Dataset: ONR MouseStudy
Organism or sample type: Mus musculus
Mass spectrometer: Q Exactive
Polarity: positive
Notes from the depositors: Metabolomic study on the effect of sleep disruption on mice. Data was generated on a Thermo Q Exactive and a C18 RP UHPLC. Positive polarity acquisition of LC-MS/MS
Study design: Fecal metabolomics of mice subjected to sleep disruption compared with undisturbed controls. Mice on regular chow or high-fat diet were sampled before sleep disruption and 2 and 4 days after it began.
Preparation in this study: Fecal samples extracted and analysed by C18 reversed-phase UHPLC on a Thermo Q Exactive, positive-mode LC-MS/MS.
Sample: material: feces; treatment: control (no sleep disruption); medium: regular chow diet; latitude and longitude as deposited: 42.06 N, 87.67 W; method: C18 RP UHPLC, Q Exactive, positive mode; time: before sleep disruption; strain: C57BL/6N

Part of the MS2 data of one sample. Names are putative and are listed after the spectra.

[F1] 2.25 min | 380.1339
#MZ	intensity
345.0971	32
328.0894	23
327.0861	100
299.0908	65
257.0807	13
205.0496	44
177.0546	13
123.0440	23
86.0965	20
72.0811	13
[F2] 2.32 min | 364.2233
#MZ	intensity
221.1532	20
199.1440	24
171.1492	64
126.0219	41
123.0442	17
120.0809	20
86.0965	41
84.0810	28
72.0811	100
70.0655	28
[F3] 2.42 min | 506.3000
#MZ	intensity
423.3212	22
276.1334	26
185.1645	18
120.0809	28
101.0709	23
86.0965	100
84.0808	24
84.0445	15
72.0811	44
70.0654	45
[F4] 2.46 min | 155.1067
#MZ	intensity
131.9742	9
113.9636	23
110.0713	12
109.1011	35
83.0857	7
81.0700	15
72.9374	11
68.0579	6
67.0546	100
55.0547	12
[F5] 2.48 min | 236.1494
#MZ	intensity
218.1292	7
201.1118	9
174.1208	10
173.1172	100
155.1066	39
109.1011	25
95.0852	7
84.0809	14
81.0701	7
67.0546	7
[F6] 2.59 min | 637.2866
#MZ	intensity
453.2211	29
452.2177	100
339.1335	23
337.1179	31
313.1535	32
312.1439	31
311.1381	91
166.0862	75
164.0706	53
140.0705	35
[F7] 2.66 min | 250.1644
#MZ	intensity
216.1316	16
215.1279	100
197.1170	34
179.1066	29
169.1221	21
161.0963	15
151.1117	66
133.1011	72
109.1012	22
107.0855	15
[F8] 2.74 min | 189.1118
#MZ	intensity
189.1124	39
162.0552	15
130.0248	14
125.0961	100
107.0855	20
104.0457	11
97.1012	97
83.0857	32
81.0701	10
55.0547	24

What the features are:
F1 (380.1339): Composition C18H22NO8+; not identified further. Confidence 0.97.
F2 (364.2233): Likely formula C19H29N3O4 ([M+H]+, ion C19H30N3O4+). Class: Polypeptides. Confidence 0.98.
F3 (506.3000): Likely formula C25H39N5O6 ([M+H]+, ion C25H40N5O6+). Class: Polypeptides. Confidence 0.93.
Chance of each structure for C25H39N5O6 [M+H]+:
- CCC(C)C(N)C(=O)NC(C(=O)NC(CCC(N)=O)C(=O)NC(Cc1ccccc1)C(=O)O)C(C)C (in silico) (15%)
- none of these (85%)
F4 (155.1067): Composition C9H15O2+; not identified further. May be an in-source fragment.
F5 (236.1494): Likely formula C10H18O5 ([M+NH4]+, ion C10H22NO5+). Confidence 0.95.
Chance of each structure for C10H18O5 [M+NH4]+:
- 2-Hydroxydecanedioic acid, O=C(O)CCCCCCCC(O)C(=O)O (24%)
- none of these (76%)
F6 (637.2866): Likely formula C33H40N4O9 ([M+H]+, ion C33H41N4O9+).
Chance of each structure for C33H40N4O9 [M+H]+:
- CC1=C(CCC(=O)O)C(=Cc2[nH]c(CC3NC(=O)C(C(O)CO)=C3C)c(C)c2CCC(=O)O)N=C1C=C1NC(=O)C(C)=C1CCO (in silico) (6%)
- Cc1c(C=O)[nH]c(Cc2[nH]c3c(c2C)C(=O)C(C(=O)O)C3c2[nH]c(CC3NC(=O)C(CO)C3C)c(C)c2CCC(=O)O)c1CCO (in silico) (4%)
- none of these (90%)
F7 (250.1644): Composition C11H24NO5+; not identified further. Confidence 1.00.
F8 (189.1118): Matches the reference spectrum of Azelaic acid. Formula C9H16O4, ion [M+H]+, structure O=C(O)CCCCCCCC(=O)O. Lipid shorthand: FA 9:1;O2. Class: Lipids and lipid-like molecules > Fatty Acyls.
